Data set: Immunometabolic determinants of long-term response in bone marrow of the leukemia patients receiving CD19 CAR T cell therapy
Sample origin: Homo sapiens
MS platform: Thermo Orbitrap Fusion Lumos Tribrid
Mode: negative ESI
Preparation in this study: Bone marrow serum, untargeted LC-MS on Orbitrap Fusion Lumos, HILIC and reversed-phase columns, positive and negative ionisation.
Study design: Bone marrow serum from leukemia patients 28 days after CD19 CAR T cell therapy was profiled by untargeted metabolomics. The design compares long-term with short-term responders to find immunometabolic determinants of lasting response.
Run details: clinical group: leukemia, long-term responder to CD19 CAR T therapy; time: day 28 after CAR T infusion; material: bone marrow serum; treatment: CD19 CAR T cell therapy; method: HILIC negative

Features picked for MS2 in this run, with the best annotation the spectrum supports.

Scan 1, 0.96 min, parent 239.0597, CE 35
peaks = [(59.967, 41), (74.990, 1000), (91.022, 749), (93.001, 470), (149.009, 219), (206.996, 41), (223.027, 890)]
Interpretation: Best formula C8H16O6S as [M-H]-; not identified further.
Assigned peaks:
  223.027 = C7H11O6S- (CH4 lost)
  149.009 = C4H5O6- (C4H10S lost)
  93.001 = C2H5O2S-
  91.022 = C3H7OS-
  74.990 = C2H3OS-

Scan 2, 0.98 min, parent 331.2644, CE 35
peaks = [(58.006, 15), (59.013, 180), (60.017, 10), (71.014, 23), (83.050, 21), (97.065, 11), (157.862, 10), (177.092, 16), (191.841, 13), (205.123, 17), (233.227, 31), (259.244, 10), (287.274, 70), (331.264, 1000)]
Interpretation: Composition C22H35O2-; not identified further. Likely class: Fatty Acyls.
Assigned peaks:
  331.264 = C22H35O2- (precursor)
  287.274 = C21H35- (CO2 lost)
  233.227 = C17H29- (C5H6O2 lost)
  205.123 = C13H17O2-
  97.065 = C6H9O-
  83.050 = C5H7O-
  71.014 = C3H3O2-
  59.013 = C2H3O2-

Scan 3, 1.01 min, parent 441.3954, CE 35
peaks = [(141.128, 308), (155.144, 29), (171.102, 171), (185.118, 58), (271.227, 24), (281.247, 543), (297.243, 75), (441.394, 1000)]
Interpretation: Likely formula C27H54O4 ([M-H]-, ion C27H53O4-).
Assigned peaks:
  441.394 = C27H53O4- (precursor)
  297.243 = C18H33O3-
  281.247 = C18H33O2-
  271.227 = C16H31O3-
  185.118 = C10H17O3-
  171.102 = C9H15O3-
  155.144 = C10H19O-
  141.128 = C9H17O-
